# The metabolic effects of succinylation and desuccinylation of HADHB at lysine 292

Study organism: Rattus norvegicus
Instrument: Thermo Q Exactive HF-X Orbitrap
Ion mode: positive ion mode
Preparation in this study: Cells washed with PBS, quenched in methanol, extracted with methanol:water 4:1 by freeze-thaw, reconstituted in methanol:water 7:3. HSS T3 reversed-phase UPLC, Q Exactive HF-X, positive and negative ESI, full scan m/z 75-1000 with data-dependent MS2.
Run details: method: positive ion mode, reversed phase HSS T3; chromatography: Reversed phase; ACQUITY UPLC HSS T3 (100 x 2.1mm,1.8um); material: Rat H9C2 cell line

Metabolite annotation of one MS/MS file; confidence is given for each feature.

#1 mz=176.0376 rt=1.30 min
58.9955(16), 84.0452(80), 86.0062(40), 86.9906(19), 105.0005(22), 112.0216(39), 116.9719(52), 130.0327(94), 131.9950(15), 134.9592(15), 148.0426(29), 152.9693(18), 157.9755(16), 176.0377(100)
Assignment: The ion is C6H10NO3S+. Class: Carboxylic acids and derivatives. Estimated probability 1.00.
Assigned peaks: 176.0377 precursor | 148.0426 C5H10NO2S+ loss of CO | 130.0327 C5H8NOS+ loss of CH2O2 | 112.0216 C5H6NS+ loss of CH2O2 + H2O | 105.0005 C3H5O2S+ loss of C3H5NO | 86.9906 C3H3OS+ loss of C3H7NO2 | 86.0062 C3H4NS+ loss of C3H6O3 | 84.0452 C4H6NO+ loss of C2H4O2S | 58.9955 C2H3S+ loss of C4H7NO3
Candidates, with the chance of each: 2-acetyl-1,3-thiazolidine-4-carboxylic acid, CC(=O)C1NC(C(=O)O)CS1 as [M+H]+ 0.35 | 2-(1,2-dihydroxyethyl)-1,3-thiazolidine-4-carboxylic acid, O=C(O)C1CSC(C(O)CO)N1 as [M+H-H2O]+ 0.04 | O=CCC1NC(C(=O)O)CS1 as [M+H]+ (in silico) 0.03 | not listed 0.58

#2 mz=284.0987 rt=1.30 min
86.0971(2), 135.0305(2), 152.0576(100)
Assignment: Ion C10H14N5O5+, likely [M+H]+ of C10H13N5O5; structure open. Estimated probability 0.96.
Assigned peaks: 152.0576 C5H6N5O+ loss of C5H8O4
Candidates for C10H13N5O5 [M+H]+, with the chance of each: Guanosine, Nc1nc2c(ncn2C2OC(CO)C(O)C2O)c(=O)[nH]1 0.13 | Nc1c2ncn(C3OC(CO)C(O)C3O)c2nc[n+]1[O-] 0.05 | not listed 0.82

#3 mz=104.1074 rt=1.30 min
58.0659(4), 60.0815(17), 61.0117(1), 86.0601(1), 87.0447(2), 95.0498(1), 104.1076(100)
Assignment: Choline, C[N+](C)(C)CCO; C5H14NO, [M]+. No standard was run. Class: Organonitrogen compounds. Estimated probability 0.93.
Assigned peaks: 104.1076 precursor | 60.0815 C3H10N+ protonated trimethylamine | 58.0659 C3H8N+ dimethyliminium
Candidates for C5H14NO [M]+, with the chance of each: Choline, C[N+](C)(C)CCO 0.93 | not listed 0.07

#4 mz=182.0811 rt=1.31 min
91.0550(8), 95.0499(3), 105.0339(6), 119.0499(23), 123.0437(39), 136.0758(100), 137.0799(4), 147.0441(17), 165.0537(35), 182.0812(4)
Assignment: Level 2: Tyrosine | C9H11NO3 | [M+H]+ | c1cc(CC(N)C(=O)O)ccc1O. Compound class: Organic acids and derivatives > Carboxylic acids and derivatives.
Assigned peaks: 182.0812 precursor | 147.0441 C9H7O2+ loss of H2O + NH3 | 136.0758 C8H10NO+ loss of CH2O2 | 123.0437 C7H7O2+ loss of C2H5NO | 119.0499 C8H7O+ loss of CH5NO2 | 95.0499 C6H7O+ loss of C3H5NO2 | 91.0550 C7H7+ loss of C2H5NO3

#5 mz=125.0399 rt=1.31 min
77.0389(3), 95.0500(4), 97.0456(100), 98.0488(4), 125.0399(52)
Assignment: The ion is C7H6FO+. Possibly formed in the source. Estimated probability 0.98.
Assigned peaks: 125.0399 precursor | 97.0456 C6H6F+ loss of CO

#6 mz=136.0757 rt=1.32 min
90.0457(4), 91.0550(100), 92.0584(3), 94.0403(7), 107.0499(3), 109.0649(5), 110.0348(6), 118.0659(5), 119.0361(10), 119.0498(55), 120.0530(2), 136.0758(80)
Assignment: The ion is C8H10NO+. Possibly formed in the source. Estimated probability 1.00.
Assigned peaks: 136.0758 precursor | 119.0498 C8H7O+ loss of NH3 | 118.0659 C8H8N+ loss of H2O | 109.0649 C7H9O+ loss of HCN | 91.0550 C7H7+ loss of CH3NO

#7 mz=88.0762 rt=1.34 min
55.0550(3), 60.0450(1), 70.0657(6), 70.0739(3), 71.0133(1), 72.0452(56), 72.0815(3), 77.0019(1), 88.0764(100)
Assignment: The ion is C4H10NO+. Estimated probability 0.92.
Assigned peaks: 88.0764 precursor | 72.0452 C3H6NO+ loss of CH4 | 70.0657 C4H8N+ loss of H2O
Candidates for C4H9NO [M+H]+, with the chance of each: Isobutyramide, CC(C)C(N)=O 0.34 | Dimethylacetamide, CC(=O)N(C)C 0.17 | Butyramide, CCCC(N)=O 0.13 | 2-amino-2-methylcyclopropan-1-ol, CC1(N)CC1O 0.04 | butanal oxime, CCCC=NO 0.04 | not listed 0.28

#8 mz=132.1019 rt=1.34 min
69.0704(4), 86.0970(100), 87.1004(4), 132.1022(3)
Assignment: Ion C6H14NO2+, likely [M+H]+ of C6H13NO2; structure open. Class: Carboxylic acids and derivatives. Estimated probability 0.99.
Assigned peaks: 132.1022 precursor | 86.0970 C5H12N+ loss of CH2O2 | 69.0704 C5H9+ loss of CH5NO2
Candidates for C6H13NO2 [M+H]+, with the chance of each: 2-(propylamino)propanoic acid, CCCNC(C)C(=O)O 0.10 | Leucine, CC(C)CC(N)C(=O)O 0.09 | not listed 0.81

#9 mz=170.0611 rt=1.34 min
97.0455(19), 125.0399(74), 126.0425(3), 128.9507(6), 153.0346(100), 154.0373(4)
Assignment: The ion is C8H9FNO2+. Class: Carboxylic acids and derivatives. Estimated probability 1.00.
Assigned peaks: 153.0346 C8H6FO2+ loss of NH3 | 125.0399 C7H6FO+ loss of CH3NO | 97.0455 C6H6F+ loss of C2H3NO2

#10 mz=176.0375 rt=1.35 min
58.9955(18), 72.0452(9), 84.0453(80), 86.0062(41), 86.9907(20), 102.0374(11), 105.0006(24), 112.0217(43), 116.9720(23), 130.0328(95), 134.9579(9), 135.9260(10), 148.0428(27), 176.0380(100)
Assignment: The ion is C6H10NO3S+. Class: Carboxylic acids and derivatives. Estimated probability 1.00.
Assigned peaks: 176.0380 precursor | 148.0428 C5H10NO2S+ loss of CO | 130.0328 C5H8NOS+ loss of CH2O2 | 112.0217 C5H6NS+ loss of CH2O2 + H2O | 105.0006 C3H5O2S+ loss of C3H5NO | 102.0374 C4H8NS+ loss of C2H2O3 | 86.9907 C3H3OS+ loss of C3H7NO2 | 86.0062 C3H4NS+ loss of C3H6O3 | 84.0453 C4H6NO+ loss of C2H4O2S | 72.0452 C3H6NO+ loss of C3H4O2S | 58.9955 C2H3S+ loss of C4H7NO3
Candidates, with the chance of each: 2-acetyl-1,3-thiazolidine-4-carboxylic acid, CC(=O)C1NC(C(=O)O)CS1 as [M+H]+ 0.35 | 2-(1,2-dihydroxyethyl)-1,3-thiazolidine-4-carboxylic acid, O=C(O)C1CSC(C(O)CO)N1 as [M+H-H2O]+ 0.04 | O=CCC1NC(C(=O)O)CS1 as [M+H]+ (in silico) 0.03 | not listed 0.58

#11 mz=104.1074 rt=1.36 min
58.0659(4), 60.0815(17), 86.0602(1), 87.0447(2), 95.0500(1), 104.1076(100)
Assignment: Choline, C[N+](C)(C)CCO; C5H14NO, [M]+. No standard was run. Class: Organonitrogen compounds. Estimated probability 0.92.
Assigned peaks: 104.1076 precursor | 60.0815 C3H10N+ protonated trimethylamine | 58.0659 C3H8N+ dimethyliminium
Candidates for C5H14NO [M]+, with the chance of each: Choline, C[N+](C)(C)CCO 0.92 | not listed 0.08

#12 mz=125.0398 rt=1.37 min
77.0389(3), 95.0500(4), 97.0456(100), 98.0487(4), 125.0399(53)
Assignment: The ion is C7H6FO+. Possibly formed in the source. Estimated probability 0.98.
Assigned peaks: 125.0399 precursor | 97.0456 C6H6F+ loss of CO

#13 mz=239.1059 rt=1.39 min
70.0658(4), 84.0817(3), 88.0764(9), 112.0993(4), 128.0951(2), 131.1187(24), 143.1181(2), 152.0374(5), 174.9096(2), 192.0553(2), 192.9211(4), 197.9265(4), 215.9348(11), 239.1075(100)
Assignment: 4-(2-Hydroxyethyl)-1-piperazineethanesulfonic acid, O=S(=O)(O)CCN1CCN(CCO)CC1; C8H18N2O4S, [M+H]+. No standard was run. Class: Diazinanes. Estimated probability 0.93.
Assigned peaks: 239.1075 precursor | 152.0374 C4H10NO3S+ loss of C4H9NO | 143.1181 C7H15N2O+ loss of CH4O3S | 131.1187 C6H15N2O+ loss of C2H4O3S | 88.0764 C4H10NO+ loss of C4H9NO3S | 84.0817 C5H10N+ loss of C3H9NO4S | 70.0658 C4H8N+ loss of C4H11NO4S
Candidates for C8H18N2O4S [M+H]+, with the chance of each: 4-(2-Hydroxyethyl)-1-piperazineethanesulfonic acid, O=S(=O)(O)CCN1CCN(CCO)CC1 0.93 | not listed 0.07

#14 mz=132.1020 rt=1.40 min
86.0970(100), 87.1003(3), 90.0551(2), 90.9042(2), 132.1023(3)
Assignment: Ion C6H14NO2+, likely [M+H]+ of C6H13NO2; structure open. Class: Carboxylic acids and derivatives. Estimated probability 0.99.
Assigned peaks: 132.1023 precursor | 86.0970 C5H12N+ loss of CH2O2
Candidates for C6H13NO2 [M+H]+, with the chance of each: 2-(propylamino)propanoic acid, CCCNC(C)C(=O)O 0.10 | Leucine, CC(C)CC(N)C(=O)O 0.09 | not listed 0.81

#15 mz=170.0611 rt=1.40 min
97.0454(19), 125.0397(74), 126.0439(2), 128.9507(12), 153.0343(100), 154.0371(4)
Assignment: The ion is C8H9FNO2+. Class: Carboxylic acids and derivatives. Estimated probability 1.00.
Assigned peaks: 153.0343 C8H6FO2+ loss of NH3 | 125.0397 C7H6FO+ loss of CH3NO | 97.0454 C6H6F+ loss of C2H3NO2

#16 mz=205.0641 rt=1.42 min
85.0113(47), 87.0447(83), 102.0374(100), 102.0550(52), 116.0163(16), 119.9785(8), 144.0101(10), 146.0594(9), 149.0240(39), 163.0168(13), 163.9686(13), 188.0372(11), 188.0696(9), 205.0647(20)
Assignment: The ion is C7H13N2O3S+. Class: Carboxylic acids and derivatives. Estimated probability 0.98.
Assigned peaks: 205.0647 precursor | 188.0372 C7H10NO3S+ loss of NH3 | 163.0168 C4H7N2O3S+ loss of C3H6 | 116.0163 C4H6NOS+ loss of C3H7NO2 | 102.0550 C4H8NO2+ loss of C3H5NOS | 102.0374 C4H8NS+ loss of C3H5NO3 | 87.0447 C4H7O2+ loss of C3H6N2OS | 85.0113 C4H5S+ loss of C3H8N2O3

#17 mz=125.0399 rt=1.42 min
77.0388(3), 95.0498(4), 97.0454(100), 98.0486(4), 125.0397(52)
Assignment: The ion is C7H6FO+. Possibly formed in the source. Estimated probability 0.96.
Assigned peaks: 125.0397 precursor | 97.0454 C6H6F+ loss of CO

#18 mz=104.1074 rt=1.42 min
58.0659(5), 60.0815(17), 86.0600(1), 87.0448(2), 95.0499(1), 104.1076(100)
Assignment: Choline, C[N+](C)(C)CCO; C5H14NO, [M]+. No standard was run. Class: Organonitrogen compounds. Estimated probability 0.93.
Assigned peaks: 104.1076 precursor | 60.0815 C3H10N+ protonated trimethylamine | 58.0659 C3H8N+ dimethyliminium
Candidates for C5H14NO [M]+, with the chance of each: Choline, C[N+](C)(C)CCO 0.93 | not listed 0.07

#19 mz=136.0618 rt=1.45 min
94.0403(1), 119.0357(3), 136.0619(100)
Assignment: The ion is C5H6N5+. Possibly formed in the source. Estimated probability 1.00.
Assigned peaks: 136.0619 precursor | 119.0357 C5H3N4+ loss of NH3 | 94.0403 C4H4N3+ loss of CH2N2

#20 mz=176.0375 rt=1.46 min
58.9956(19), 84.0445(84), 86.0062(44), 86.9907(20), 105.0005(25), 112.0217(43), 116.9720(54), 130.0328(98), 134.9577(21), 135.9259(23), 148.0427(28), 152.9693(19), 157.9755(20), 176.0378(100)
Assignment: The ion is C6H10NO3S+. Class: Carboxylic acids and derivatives. Estimated probability 1.00.
Assigned peaks: 176.0378 precursor | 148.0427 C5H10NO2S+ loss of CO | 130.0328 C5H8NOS+ loss of CH2O2 | 112.0217 C5H6NS+ loss of CH2O2 + H2O | 105.0005 C3H5O2S+ loss of C3H5NO | 86.9907 C3H3OS+ loss of C3H7NO2 | 86.0062 C3H4NS+ loss of C3H6O3 | 84.0445 C4H6NO+ loss of C2H4O2S | 58.9956 C2H3S+ loss of C4H7NO3
Candidates, with the chance of each: 2-acetyl-1,3-thiazolidine-4-carboxylic acid, CC(=O)C1NC(C(=O)O)CS1 as [M+H]+ 0.35 | 2-(1,2-dihydroxyethyl)-1,3-thiazolidine-4-carboxylic acid, O=C(O)C1CSC(C(O)CO)N1 as [M+H-H2O]+ 0.04 | O=CCC1NC(C(=O)O)CS1 as [M+H]+ (in silico) 0.03 | not listed 0.58

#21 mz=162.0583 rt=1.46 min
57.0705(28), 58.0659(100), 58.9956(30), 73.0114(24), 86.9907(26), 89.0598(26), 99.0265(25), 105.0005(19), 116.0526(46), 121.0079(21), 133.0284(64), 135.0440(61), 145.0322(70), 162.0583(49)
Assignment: Ion C6H12NO2S+, likely [M+H]+ of C6H11NO2S; structure open. Class: Carboxylic acids and derivatives. Estimated probability 0.97.
Assigned peaks: 162.0583 precursor | 145.0322 C6H9O2S+ loss of NH3 | 116.0526 C5H10NS+ loss of CH2O2 | 105.0005 C3H5O2S+ loss of C3H7N | 99.0265 C5H7S+ loss of CH5NO2 | 89.0598 C4H9O2+ loss of C2H3NS | 86.9907 C3H3OS+ loss of C3H9NO | 73.0114 C3H5S+ loss of C3H7NO2 | 58.9956 C2H3S+ loss of C4H9NO2 | 58.0659 C3H8N+ loss of C3H4O2S | 57.0705 C4H9+ loss of C2H3NO2S
Candidates for C6H11NO2S [M+H]+, with the chance of each: CC1(C)NC(C(=O)O)CS1 0.24 | 2-ethyl-1,3-thiazolidine-4-carboxylic acid, CCC1NC(C(=O)O)CS1 0.17 | not listed 0.59

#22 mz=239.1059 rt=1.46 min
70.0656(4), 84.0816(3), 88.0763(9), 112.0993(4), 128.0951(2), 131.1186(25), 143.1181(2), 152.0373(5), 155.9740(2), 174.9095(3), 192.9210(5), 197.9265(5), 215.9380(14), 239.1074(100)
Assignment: 4-(2-Hydroxyethyl)-1-piperazineethanesulfonic acid, O=S(=O)(O)CCN1CCN(CCO)CC1; C8H18N2O4S, [M+H]+. No standard was run. Class: Diazinanes. Estimated probability 0.93.
Assigned peaks: 239.1074 precursor | 152.0373 C4H10NO3S+ loss of C4H9NO | 143.1181 C7H15N2O+ loss of CH4O3S | 131.1186 C6H15N2O+ loss of C2H4O3S | 88.0763 C4H10NO+ loss of C4H9NO3S | 84.0816 C5H10N+ loss of C3H9NO4S | 70.0656 C4H8N+ loss of C4H11NO4S
Candidates for C8H18N2O4S [M+H]+, with the chance of each: 4-(2-Hydroxyethyl)-1-piperazineethanesulfonic acid, O=S(=O)(O)CCN1CCN(CCO)CC1 0.93 | not listed 0.07

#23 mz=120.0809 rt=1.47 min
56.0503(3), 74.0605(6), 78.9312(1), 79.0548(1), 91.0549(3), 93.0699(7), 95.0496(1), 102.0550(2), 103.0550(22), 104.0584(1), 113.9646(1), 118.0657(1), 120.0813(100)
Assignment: The ion is C8H10N+. Possibly formed in the source. Estimated probability 1.00.
Assigned peaks: 120.0813 precursor | 103.0550 C8H7+ loss of NH3 | 93.0699 C7H9+ loss of HCN | 91.0549 C7H7+ loss of CH3N | 56.0503 C3H6N+ loss of C5H4

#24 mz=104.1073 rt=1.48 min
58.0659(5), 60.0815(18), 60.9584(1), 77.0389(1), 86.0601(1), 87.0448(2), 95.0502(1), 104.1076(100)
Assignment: Choline, C[N+](C)(C)CCO; C5H14NO, [M]+. No standard was run. Class: Organonitrogen compounds. Estimated probability 0.91.
Assigned peaks: 104.1076 precursor | 60.0815 C3H10N+ protonated trimethylamine | 58.0659 C3H8N+ dimethyliminium
Candidates for C5H14NO [M]+, with the chance of each: Choline, C[N+](C)(C)CCO 0.91 | not listed 0.09

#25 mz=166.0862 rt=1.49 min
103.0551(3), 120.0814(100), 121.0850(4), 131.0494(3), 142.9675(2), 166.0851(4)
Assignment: Level 2: Phenylalanine | C9H11NO2 | [M+H]+ | NC(Cc1ccccc1)C(=O)O. (Organic acids and derivatives / Carboxylic acids and derivatives).
Assigned peaks: 166.0851 precursor | 131.0494 C9H7O+ loss of H2O + NH3 | 120.0814 C8H10N+ loss of CH2O2 | 103.0551 C8H7+ loss of CH5NO2

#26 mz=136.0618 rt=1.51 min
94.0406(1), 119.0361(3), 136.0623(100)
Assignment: The ion is C5H6N5+. Possibly formed in the source. Estimated probability 1.00.
Assigned peaks: 136.0623 precursor | 119.0361 C5H3N4+ loss of NH3 | 94.0406 C4H4N3+ loss of CH2N2

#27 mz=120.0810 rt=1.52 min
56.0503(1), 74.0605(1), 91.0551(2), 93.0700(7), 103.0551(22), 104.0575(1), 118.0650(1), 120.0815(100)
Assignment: The ion is C8H10N+. Estimated probability 1.00.
Assigned peaks: 120.0815 precursor | 103.0551 C8H7+ loss of NH3 | 93.0700 C7H9+ loss of HCN | 91.0551 C7H7+ loss of CH3N

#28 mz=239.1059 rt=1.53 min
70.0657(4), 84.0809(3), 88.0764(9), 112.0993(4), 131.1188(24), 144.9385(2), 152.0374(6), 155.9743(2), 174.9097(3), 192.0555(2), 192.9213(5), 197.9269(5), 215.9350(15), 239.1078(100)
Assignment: 4-(2-Hydroxyethyl)-1-piperazineethanesulfonic acid, O=S(=O)(O)CCN1CCN(CCO)CC1; C8H18N2O4S, [M+H]+. No standard was run. Class: Diazinanes. Estimated probability 0.93.
Assigned peaks: 239.1078 precursor | 152.0374 C4H10NO3S+ loss of C4H9NO | 131.1188 C6H15N2O+ loss of C2H4O3S | 88.0764 C4H10NO+ loss of C4H9NO3S | 84.0809 C5H10N+ loss of C3H9NO4S | 70.0657 C4H8N+ loss of C4H11NO4S
Candidates for C8H18N2O4S [M+H]+, with the chance of each: 4-(2-Hydroxyethyl)-1-piperazineethanesulfonic acid, O=S(=O)(O)CCN1CCN(CCO)CC1 0.93 | not listed 0.07

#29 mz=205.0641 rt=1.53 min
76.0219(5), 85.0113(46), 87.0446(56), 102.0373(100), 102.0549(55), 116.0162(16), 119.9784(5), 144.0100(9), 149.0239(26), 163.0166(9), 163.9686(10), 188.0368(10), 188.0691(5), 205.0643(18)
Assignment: The ion is C7H13N2O3S+. Class: Carboxylic acids and derivatives. Estimated probability 0.98.
Assigned peaks: 205.0643 precursor | 116.0162 C4H6NOS+ loss of C3H7NO2 | 102.0549 C4H8NO2+ loss of C3H5NOS | 102.0373 C4H8NS+ loss of C3H5NO3 | 87.0446 C4H7O2+ loss of C3H6N2OS | 85.0113 C4H5S+ loss of C3H8N2O3 | 76.0219 C2H6NS+ loss of C5H7NO3

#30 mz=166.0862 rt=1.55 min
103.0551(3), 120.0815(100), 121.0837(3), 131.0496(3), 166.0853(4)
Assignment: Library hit: Phenylalanine; C9H11NO2; [M+H]+; NC(Cc1ccccc1)C(=O)O. Compound class: Organic acids and derivatives / Carboxylic acids and derivatives.
Assigned peaks: 166.0853 precursor | 131.0496 C9H7O+ loss of H2O + NH3 | 120.0815 C8H10N+ loss of CH2O2 | 103.0551 C8H7+ loss of CH5NO2

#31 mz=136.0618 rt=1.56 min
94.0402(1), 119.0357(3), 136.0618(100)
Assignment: The ion is C5H6N5+. Possibly formed in the source. Estimated probability 1.00.
Assigned peaks: 136.0618 precursor | 119.0357 C5H3N4+ loss of NH3 | 94.0402 C4H4N3+ loss of CH2N2

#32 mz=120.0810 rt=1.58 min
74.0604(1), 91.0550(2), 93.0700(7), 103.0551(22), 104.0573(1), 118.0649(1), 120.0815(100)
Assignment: The ion is C8H10N+. Possibly formed in the source. Estimated probability 1.00.
Assigned peaks: 120.0815 precursor | 103.0551 C8H7+ loss of NH3 | 93.0700 C7H9+ loss of HCN | 91.0550 C7H7+ loss of CH3N

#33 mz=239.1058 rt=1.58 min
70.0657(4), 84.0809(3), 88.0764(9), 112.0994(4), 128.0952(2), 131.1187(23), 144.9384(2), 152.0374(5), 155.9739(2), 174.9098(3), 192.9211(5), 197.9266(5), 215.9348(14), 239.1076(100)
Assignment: 4-(2-Hydroxyethyl)-1-piperazineethanesulfonic acid, O=S(=O)(O)CCN1CCN(CCO)CC1; C8H18N2O4S, [M+H]+. No standard was run. Class: Diazinanes. Estimated probability 0.93.
Assigned peaks: 239.1076 precursor | 152.0374 C4H10NO3S+ loss of C4H9NO | 131.1187 C6H15N2O+ loss of C2H4O3S | 88.0764 C4H10NO+ loss of C4H9NO3S | 84.0809 C5H10N+ loss of C3H9NO4S | 70.0657 C4H8N+ loss of C4H11NO4S
Candidates for C8H18N2O4S [M+H]+, with the chance of each: 4-(2-Hydroxyethyl)-1-piperazineethanesulfonic acid, O=S(=O)(O)CCN1CCN(CCO)CC1 0.93 | not listed 0.07
